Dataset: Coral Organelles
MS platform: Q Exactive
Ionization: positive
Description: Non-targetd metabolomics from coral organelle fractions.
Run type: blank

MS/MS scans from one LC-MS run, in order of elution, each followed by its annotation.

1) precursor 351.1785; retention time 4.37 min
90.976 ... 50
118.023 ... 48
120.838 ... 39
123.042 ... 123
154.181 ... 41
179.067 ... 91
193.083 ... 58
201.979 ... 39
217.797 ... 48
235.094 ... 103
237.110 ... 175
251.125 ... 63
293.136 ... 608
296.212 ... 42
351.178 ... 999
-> C17H28NaO6+; most likely C17H28O6 as [M+Na]+. No structure assigned. (p = 0.91).
Peak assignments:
- 235.094 C11H16NaO4+
- 251.125 C12H20NaO4+
- 293.136 C14H22NaO5+ loss of C3H6O
- 351.178 C17H28NaO6+ (precursor)
Possible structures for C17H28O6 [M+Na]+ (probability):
- CC(=O)OC1C2OC(C)(C)OC2CCC12OC(C)(C)OC2(C)C 0.12
- CC(C)C=CC1(O)C(C2COC(C)(C)O2)OC2OC(C)(C)OC21 0.05
- other 0.83

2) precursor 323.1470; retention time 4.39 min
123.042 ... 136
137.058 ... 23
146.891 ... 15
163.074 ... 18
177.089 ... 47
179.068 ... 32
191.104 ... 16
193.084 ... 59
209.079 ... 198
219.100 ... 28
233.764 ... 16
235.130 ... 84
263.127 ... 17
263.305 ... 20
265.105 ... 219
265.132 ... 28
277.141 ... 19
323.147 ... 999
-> C15H24NaO6+; most likely C15H24O6 as [M+Na]+. No structure assigned. (p = 0.94).
Peak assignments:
- 163.074 C8H12NaO2+
- 177.089 C9H14NaO2+
- 191.104 C10H16NaO2+
- 219.100 C11H16NaO3+
- 235.130 C12H20NaO3+ loss of C3H4O3
- 263.127 C15H19O4+ loss of H5NaO2
- 265.105 C12H18NaO5+ loss of C3H6O
- 277.141 C14H22NaO4+ loss of CH2O2
- 323.147 C15H24NaO6+ (precursor)

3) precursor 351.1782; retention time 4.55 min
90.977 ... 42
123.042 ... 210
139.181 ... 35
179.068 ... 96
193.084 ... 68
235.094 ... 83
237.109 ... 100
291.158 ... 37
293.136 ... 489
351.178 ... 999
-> C17H28NaO6+; most likely C17H28O6 as [M+Na]+. No structure assigned. (p = 0.94).
Peak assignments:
- 235.094 C11H16NaO4+
- 291.158 C15H24NaO4+ loss of C2H4O2
- 293.136 C14H22NaO5+ loss of C3H6O
- 351.178 C17H28NaO6+ (precursor)
Possible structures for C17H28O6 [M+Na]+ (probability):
- CC(=O)OC1C2OC(C)(C)OC2CCC12OC(C)(C)OC2(C)C 0.12
- CC(C)C=CC1(O)C(C2COC(C)(C)O2)OC2OC(C)(C)OC21 0.05
- other 0.83

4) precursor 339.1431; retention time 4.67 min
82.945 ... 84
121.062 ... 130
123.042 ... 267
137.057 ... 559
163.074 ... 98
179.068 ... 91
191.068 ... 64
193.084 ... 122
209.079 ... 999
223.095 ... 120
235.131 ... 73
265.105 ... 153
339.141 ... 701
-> C15H24NaO7+; most likely C15H24O7 as [M+Na]+. No structure assigned. (p = 0.91).
Peak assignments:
- 163.074 C8H12NaO2+
- 191.068 C9H12NaO3+
- 223.095 C10H16NaO4+
- 235.131 C12H20NaO3+
- 265.105 C12H18NaO5+ loss of C3H6O2
- 339.141 C15H24NaO7+ (precursor)

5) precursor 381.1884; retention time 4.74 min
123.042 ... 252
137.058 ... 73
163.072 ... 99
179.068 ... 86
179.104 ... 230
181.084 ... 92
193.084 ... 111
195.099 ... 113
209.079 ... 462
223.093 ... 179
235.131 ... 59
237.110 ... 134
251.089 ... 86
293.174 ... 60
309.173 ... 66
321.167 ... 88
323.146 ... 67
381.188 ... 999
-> C18H30NaO7+; most likely C18H30O7 as [M+Na]+. No structure assigned. (p = 0.96).
Peak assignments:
- 163.072 C8H12NaO2+
- 179.104 C9H16NaO2+
- 223.093 C10H16NaO4+
- 235.131 C12H20NaO3+
- 251.089 C11H16NaO5+
- 293.174 C15H26NaO4+ loss of C3H4O3
- 321.167 C16H26NaO5+ loss of C2H4O2
- 323.146 C15H24NaO6+ loss of C3H6O
- 381.188 C18H30NaO7+ (precursor)

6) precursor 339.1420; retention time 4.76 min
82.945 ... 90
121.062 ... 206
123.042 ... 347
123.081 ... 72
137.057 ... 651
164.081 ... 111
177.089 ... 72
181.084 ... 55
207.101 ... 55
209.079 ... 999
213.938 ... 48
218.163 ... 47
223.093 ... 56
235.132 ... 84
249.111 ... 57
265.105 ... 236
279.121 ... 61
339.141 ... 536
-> C15H24NaO7+; most likely C15H24O7 as [M+Na]+. No structure assigned. (p = 0.92).
Peak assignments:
- 177.089 C9H14NaO2+
- 207.101 C12H15O3+
- 235.132 C12H20NaO3+
- 249.111 C12H18NaO4+ loss of C3H6O3
- 265.105 C12H18NaO5+ loss of C3H6O2
- 279.121 C13H20NaO5+ loss of C2H4O2
- 339.141 C15H24NaO7+ (precursor)

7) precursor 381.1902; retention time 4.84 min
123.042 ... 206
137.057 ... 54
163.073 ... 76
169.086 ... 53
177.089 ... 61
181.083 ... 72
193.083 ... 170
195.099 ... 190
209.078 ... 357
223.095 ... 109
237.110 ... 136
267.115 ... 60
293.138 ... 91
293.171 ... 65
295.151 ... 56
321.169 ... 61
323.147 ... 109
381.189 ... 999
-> C18H30NaO7+; most likely C18H30O7 as [M+Na]+. No structure assigned. (p = 0.95).
Peak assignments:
- 163.073 C8H12NaO2+
- 169.086 C9H13O3+
- 177.089 C9H14NaO2+
- 223.095 C10H16NaO4+
- 293.138 C16H21O5+ loss of C2H9NaO2
- 295.151 C14H24NaO5+ loss of C4H6O2
- 321.169 C18H25O5+ loss of H5NaO2
- 323.147 C15H24NaO6+ loss of C3H6O
- 381.189 C18H30NaO7+ (precursor)

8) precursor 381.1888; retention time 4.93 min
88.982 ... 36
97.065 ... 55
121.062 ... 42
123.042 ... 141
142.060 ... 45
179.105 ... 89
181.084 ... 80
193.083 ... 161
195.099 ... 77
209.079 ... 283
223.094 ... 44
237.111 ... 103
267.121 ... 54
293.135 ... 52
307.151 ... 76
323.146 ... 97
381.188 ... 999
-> C18H30NaO7+; most likely C18H30O7 as [M+Na]+. No structure assigned. (p = 0.91).
Peak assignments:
- 97.065 C6H9O+
- 179.105 C9H16NaO2+
- 223.094 C10H16NaO4+
- 267.121 C12H20NaO5+
- 307.151 C15H24NaO5+ loss of C3H6O2
- 323.146 C15H24NaO6+ loss of C3H6O
- 381.188 C18H30NaO7+ (precursor)

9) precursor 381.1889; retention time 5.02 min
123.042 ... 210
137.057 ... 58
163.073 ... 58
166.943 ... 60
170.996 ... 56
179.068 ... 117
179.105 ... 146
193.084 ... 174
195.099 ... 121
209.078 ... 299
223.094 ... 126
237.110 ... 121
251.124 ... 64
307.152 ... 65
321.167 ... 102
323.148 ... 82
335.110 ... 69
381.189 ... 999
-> C18H30NaO7+; most likely C18H30O7 as [M+Na]+. No structure assigned. (p = 0.91).
Peak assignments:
- 163.073 C8H12NaO2+
- 179.105 C9H16NaO2+
- 223.094 C10H16NaO4+
- 307.152 C15H24NaO5+ loss of C3H6O2
- 321.167 C16H26NaO5+ loss of C2H4O2
- 381.189 C18H30NaO7+ (precursor)

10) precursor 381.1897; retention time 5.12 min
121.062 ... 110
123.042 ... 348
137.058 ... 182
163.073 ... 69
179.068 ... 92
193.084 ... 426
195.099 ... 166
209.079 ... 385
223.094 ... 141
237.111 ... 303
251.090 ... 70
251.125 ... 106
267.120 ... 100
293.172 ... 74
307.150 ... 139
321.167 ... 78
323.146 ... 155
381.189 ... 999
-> C18H30NaO7+; most likely C18H30O7 as [M+Na]+. No structure assigned. (p = 0.94).
Peak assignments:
- 163.073 C8H12NaO2+
- 223.094 C10H16NaO4+
- 251.090 C11H16NaO5+
- 251.125 C12H20NaO4+
- 267.120 C12H20NaO5+
- 293.172 C15H26NaO4+ loss of C3H4O3
- 321.167 C16H26NaO5+ loss of C2H4O2
- 323.146 C15H24NaO6+ loss of C3H6O
- 381.189 C18H30NaO7+ (precursor)

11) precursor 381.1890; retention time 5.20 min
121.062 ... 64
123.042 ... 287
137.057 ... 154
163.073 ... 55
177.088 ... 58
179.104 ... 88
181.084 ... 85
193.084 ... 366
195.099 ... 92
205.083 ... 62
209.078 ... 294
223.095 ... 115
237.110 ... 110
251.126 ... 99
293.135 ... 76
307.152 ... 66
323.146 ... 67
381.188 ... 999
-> C18H30NaO7+; most likely C18H30O7 as [M+Na]+. No structure assigned. (p = 0.95).
Peak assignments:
- 163.073 C8H12NaO2+
- 177.088 C9H14NaO2+
- 179.104 C9H16NaO2+
- 205.083 C10H14NaO3+
- 223.095 C10H16NaO4+
- 251.126 C12H20NaO4+
- 293.135 C14H22NaO5+ loss of C4H8O2
- 307.152 C15H24NaO5+ loss of C3H6O2
- 323.146 C15H24NaO6+ loss of C3H6O
- 381.188 C18H30NaO7+ (precursor)

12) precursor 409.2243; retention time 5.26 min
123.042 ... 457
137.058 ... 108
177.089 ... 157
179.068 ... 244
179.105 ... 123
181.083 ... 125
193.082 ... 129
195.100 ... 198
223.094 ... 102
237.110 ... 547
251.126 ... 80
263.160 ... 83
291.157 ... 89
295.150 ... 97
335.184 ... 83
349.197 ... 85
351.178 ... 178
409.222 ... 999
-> Not annotated.

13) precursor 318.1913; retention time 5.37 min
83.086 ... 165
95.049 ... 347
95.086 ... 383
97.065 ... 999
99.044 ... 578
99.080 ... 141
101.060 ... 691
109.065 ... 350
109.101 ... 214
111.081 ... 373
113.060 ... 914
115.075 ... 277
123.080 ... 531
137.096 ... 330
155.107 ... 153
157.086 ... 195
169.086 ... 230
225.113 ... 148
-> Composition C15H28NO6+; not identified further. (p = 0.97).
Peak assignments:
- 83.086 C6H11+
- 95.049 C6H7O+
- 95.086 C7H11+
- 97.065 C6H9O+
- 99.044 C5H7O2+
- 99.080 C6H11O+
- 101.060 C5H9O2+
- 109.065 C7H9O+
- 109.101 C8H13+
- 111.081 C7H11O+
- 113.060 C6H9O2+
- 115.075 C6H11O2+
- 137.096 C9H13O+
- 155.107 C9H15O2+
- 157.086 C8H13O3+
- 169.086 C9H13O3+
- 225.113 C12H17O4+ loss of C3H11NO2

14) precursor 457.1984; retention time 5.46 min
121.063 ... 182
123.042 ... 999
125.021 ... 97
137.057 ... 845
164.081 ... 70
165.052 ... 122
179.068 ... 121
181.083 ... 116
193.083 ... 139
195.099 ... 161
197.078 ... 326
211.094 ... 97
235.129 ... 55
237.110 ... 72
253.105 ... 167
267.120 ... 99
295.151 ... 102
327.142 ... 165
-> Unassigned.

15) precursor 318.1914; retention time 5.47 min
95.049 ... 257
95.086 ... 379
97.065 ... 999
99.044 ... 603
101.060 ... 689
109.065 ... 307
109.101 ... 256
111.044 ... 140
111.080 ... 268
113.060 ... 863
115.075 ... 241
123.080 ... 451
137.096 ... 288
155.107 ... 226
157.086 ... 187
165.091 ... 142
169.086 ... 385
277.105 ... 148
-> C15H28NO6+; most likely C15H24O6 as [M+NH4]+. No structure assigned. (p = 0.91).
Peak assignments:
- 95.049 C6H7O+
- 95.086 C7H11+
- 97.065 C6H9O+
- 99.044 C5H7O2+
- 101.060 C5H9O2+
- 109.065 C7H9O+
- 109.101 C8H13+
- 111.044 C6H7O2+
- 111.080 C7H11O+
- 113.060 C6H9O2+
- 115.075 C6H11O2+
- 137.096 C9H13O+
- 155.107 C9H15O2+
- 157.086 C8H13O3+
- 165.091 C10H13O2+
- 169.086 C9H13O3+

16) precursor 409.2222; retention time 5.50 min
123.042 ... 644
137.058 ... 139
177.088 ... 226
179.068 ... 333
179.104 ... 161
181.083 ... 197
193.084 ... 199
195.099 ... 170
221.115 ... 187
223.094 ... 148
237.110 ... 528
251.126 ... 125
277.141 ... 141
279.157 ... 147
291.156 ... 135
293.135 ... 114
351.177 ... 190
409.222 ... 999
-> Unknown.

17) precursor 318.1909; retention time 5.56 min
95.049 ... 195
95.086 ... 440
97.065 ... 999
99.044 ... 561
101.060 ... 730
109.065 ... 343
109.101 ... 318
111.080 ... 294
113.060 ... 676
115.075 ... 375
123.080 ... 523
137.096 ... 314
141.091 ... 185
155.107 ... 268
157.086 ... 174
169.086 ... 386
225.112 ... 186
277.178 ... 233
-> C15H28NO6+; most likely C15H24O6 as [M+NH4]+. No structure assigned. (p = 0.91).
Peak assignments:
- 95.049 C6H7O+
- 95.086 C7H11+
- 97.065 C6H9O+
- 99.044 C5H7O2+
- 101.060 C5H9O2+
- 109.065 C7H9O+
- 109.101 C8H13+
- 111.080 C7H11O+
- 113.060 C6H9O2+
- 115.075 C6H11O2+
- 137.096 C9H13O+
- 141.091 C8H13O2+
- 155.107 C9H15O2+
- 157.086 C8H13O3+
- 169.086 C9H13O3+
- 225.112 C12H17O4+ loss of C3H11NO2

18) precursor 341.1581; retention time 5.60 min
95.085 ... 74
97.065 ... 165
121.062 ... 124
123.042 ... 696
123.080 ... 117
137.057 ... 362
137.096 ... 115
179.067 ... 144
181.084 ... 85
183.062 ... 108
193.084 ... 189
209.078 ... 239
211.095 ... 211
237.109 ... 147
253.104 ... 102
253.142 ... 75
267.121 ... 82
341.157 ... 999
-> C15H26NaO7+; most likely C15H26O7 as [M+Na]+. No structure assigned. (p = 0.92).
Peak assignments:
- 95.085 C7H11+
- 97.065 C6H9O+
- 137.096 C9H13O+
- 183.062 C7H12NaO4+
- 211.095 C9H16NaO4+
- 253.104 C11H18NaO5+ loss of C4H8O2
- 253.142 C12H22NaO4+ loss of C3H4O3
- 267.121 C12H20NaO5+ loss of C3H6O2
- 341.157 C15H26NaO7+ (precursor)

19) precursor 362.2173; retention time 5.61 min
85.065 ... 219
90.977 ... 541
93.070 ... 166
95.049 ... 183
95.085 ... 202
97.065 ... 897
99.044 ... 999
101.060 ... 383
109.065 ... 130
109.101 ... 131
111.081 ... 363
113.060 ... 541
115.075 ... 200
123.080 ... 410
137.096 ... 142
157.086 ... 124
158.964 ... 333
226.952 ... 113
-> C17H32NO7+; most likely C17H28O7 as [M+NH4]+. No structure assigned. (p = 0.93).
Peak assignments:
- 85.065 C5H9O+
- 93.070 C7H9+
- 95.049 C6H7O+
- 95.085 C7H11+
- 97.065 C6H9O+
- 99.044 C5H7O2+
- 101.060 C5H9O2+
- 109.065 C7H9O+
- 109.101 C8H13+
- 111.081 C7H11O+
- 113.060 C6H9O2+
- 115.075 C6H11O2+
- 137.096 C9H13O+
- 157.086 C8H13O3+

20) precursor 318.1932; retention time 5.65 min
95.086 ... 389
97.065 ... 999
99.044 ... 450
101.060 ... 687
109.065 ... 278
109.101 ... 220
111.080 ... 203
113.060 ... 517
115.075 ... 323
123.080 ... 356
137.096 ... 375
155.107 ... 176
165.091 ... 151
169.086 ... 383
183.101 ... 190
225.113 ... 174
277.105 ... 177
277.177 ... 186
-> C15H28NO6+; most likely C15H24O6 as [M+NH4]+. No structure assigned. (p = 0.91).
Peak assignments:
- 95.086 C7H11+
- 97.065 C6H9O+
- 99.044 C5H7O2+
- 101.060 C5H9O2+
- 109.065 C7H9O+
- 109.101 C8H13+
- 111.080 C7H11O+
- 113.060 C6H9O2+
- 115.075 C6H11O2+
- 137.096 C9H13O+
- 155.107 C9H15O2+
- 165.091 C10H13O2+
- 169.086 C9H13O3+
- 183.101 C10H15O3+
- 225.113 C12H17O4+ loss of C3H11NO2

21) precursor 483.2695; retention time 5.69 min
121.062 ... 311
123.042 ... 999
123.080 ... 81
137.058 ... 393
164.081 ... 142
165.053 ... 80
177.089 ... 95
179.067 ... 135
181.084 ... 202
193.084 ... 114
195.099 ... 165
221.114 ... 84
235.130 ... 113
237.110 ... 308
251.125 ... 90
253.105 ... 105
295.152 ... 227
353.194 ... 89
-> Not annotated.

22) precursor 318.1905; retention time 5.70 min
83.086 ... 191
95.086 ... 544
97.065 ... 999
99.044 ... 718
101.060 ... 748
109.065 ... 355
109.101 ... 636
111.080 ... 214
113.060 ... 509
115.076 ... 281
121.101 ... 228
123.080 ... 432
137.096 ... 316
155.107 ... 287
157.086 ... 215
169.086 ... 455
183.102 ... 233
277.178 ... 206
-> C15H28NO6+; most likely C15H24O6 as [M+NH4]+. No structure assigned. (p = 0.92).
Peak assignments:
- 83.086 C6H11+
- 95.086 C7H11+
- 97.065 C6H9O+
- 99.044 C5H7O2+
- 101.060 C5H9O2+
- 109.065 C7H9O+
- 109.101 C8H13+
- 111.080 C7H11O+
- 113.060 C6H9O2+
- 115.076 C6H11O2+
- 121.101 C9H13+
- 137.096 C9H13O+
- 155.107 C9H15O2+
- 157.086 C8H13O3+
- 169.086 C9H13O3+
- 183.102 C10H15O3+

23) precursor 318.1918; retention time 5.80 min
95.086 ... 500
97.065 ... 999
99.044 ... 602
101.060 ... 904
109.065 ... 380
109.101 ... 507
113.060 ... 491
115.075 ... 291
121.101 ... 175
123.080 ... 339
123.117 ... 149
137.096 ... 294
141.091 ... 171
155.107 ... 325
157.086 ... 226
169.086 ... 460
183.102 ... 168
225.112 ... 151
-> C15H28NO6+; most likely C15H24O6 as [M+NH4]+. No structure assigned. (p = 0.93).
Peak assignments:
- 95.086 C7H11+
- 97.065 C6H9O+
- 99.044 C5H7O2+
- 101.060 C5H9O2+
- 109.065 C7H9O+
- 109.101 C8H13+
- 113.060 C6H9O2+
- 115.075 C6H11O2+
- 121.101 C9H13+
- 123.117 C9H15+
- 137.096 C9H13O+
- 141.091 C8H13O2+
- 155.107 C9H15O2+
- 157.086 C8H13O3+
- 169.086 C9H13O3+
- 183.102 C10H15O3+
- 225.112 C12H17O4+ loss of C3H11NO2

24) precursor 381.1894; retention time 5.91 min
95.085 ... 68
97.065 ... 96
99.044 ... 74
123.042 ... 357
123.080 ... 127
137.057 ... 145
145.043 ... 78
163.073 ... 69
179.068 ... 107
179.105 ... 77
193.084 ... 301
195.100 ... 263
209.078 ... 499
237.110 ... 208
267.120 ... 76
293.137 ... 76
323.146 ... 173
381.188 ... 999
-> C18H30NaO7+; most likely C18H30O7 as [M+Na]+. No structure assigned. (p = 0.94).
Peak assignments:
- 95.085 C7H11+
- 97.065 C6H9O+
- 99.044 C5H7O2+
- 163.073 C8H12NaO2+
- 179.105 C9H16NaO2+
- 267.120 C12H20NaO5+
- 293.137 C14H22NaO5+ loss of C4H8O2
- 323.146 C15H24NaO6+ loss of C3H6O
- 381.188 C18H30NaO7+ (precursor)

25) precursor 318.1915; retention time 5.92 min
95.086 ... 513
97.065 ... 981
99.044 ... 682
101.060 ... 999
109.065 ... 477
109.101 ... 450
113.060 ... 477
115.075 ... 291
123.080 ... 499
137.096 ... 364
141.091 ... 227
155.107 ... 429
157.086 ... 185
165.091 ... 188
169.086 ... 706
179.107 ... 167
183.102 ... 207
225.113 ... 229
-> Composition C15H28NO6+; not identified further. (p = 0.94).
Peak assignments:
- 95.086 C7H11+
- 97.065 C6H9O+
- 99.044 C5H7O2+
- 101.060 C5H9O2+
- 109.065 C7H9O+
- 109.101 C8H13+
- 113.060 C6H9O2+
- 115.075 C6H11O2+
- 137.096 C9H13O+
- 141.091 C8H13O2+
- 155.107 C9H15O2+
- 157.086 C8H13O3+
- 165.091 C10H13O2+
- 169.086 C9H13O3+
- 183.102 C10H15O3+
- 225.113 C12H17O4+ loss of C3H11NO2

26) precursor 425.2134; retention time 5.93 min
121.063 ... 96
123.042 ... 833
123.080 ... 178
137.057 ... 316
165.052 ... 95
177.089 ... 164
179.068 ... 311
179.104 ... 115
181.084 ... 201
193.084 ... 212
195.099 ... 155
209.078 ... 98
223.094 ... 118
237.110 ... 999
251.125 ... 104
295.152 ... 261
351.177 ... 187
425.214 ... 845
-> C20H34NaO8+; most likely C20H34O8 as [M+Na]+. No structure assigned. (p = 0.91).
Peak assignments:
- 165.052 C7H10NaO3+
- 177.089 C9H14NaO2+
- 179.104 C9H16NaO2+
- 223.094 C10H16NaO4+
- 251.125 C12H20NaO4+
- 295.152 C14H24NaO5+
- 351.177 C17H28NaO6+ loss of C3H6O2
- 425.214 C20H34NaO8+ (precursor)

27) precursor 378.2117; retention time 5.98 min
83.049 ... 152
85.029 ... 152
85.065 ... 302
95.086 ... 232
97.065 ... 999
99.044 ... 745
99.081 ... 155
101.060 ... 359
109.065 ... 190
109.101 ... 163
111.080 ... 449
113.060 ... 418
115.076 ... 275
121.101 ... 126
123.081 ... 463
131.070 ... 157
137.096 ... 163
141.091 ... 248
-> Composition C17H32NO8+; not identified further. (p = 0.95).
Peak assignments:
- 83.049 C5H7O+
- 85.029 C4H5O2+
- 85.065 C5H9O+
- 95.086 C7H11+
- 97.065 C6H9O+
- 99.044 C5H7O2+
- 99.081 C6H11O+
- 101.060 C5H9O2+
- 109.065 C7H9O+
- 109.101 C8H13+
- 111.080 C7H11O+
- 113.060 C6H9O2+
- 115.076 C6H11O2+
- 121.101 C9H13+
- 131.070 C6H11O3+
- 137.096 C9H13O+
- 141.091 C8H13O2+
Possible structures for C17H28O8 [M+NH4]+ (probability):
- C(OCC(COCC1CO1)(COCC1CO1)COCC1CO1)C1CO1 0.25
- other 0.75

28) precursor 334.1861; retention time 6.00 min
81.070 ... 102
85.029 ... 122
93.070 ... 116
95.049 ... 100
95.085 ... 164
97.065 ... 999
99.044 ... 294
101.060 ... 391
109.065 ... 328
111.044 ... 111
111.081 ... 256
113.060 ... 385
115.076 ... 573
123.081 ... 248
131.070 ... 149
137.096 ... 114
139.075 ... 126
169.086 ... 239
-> C15H28NO7+; most likely C15H24O7 as [M+NH4]+. No structure assigned. (p = 0.93).
Peak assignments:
- 81.070 C6H9+
- 85.029 C4H5O2+
- 93.070 C7H9+
- 95.049 C6H7O+
- 95.085 C7H11+
- 97.065 C6H9O+
- 99.044 C5H7O2+
- 101.060 C5H9O2+
- 109.065 C7H9O+
- 111.044 C6H7O2+
- 111.081 C7H11O+
- 113.060 C6H9O2+
- 115.076 C6H11O2+
- 131.070 C6H11O3+
- 137.096 C9H13O+
- 139.075 C8H11O2+
- 169.086 C9H13O3+

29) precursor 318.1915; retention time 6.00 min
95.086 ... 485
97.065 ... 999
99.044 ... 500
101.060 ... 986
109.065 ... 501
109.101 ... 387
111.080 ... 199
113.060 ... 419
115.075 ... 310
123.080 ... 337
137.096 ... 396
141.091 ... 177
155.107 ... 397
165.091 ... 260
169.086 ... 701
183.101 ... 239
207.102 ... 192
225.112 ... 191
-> Composition C15H28NO6+; not identified further. (p = 0.94).
Peak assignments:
- 95.086 C7H11+
- 97.065 C6H9O+
- 99.044 C5H7O2+
- 101.060 C5H9O2+
- 109.065 C7H9O+
- 109.101 C8H13+
- 111.080 C7H11O+
- 113.060 C6H9O2+
- 115.075 C6H11O2+
- 137.096 C9H13O+
- 141.091 C8H13O2+
- 155.107 C9H15O2+
- 165.091 C10H13O2+
- 169.086 C9H13O3+
- 183.101 C10H15O3+
- 207.102 C12H15O3+
- 225.112 C12H17O4+ loss of C3H11NO2
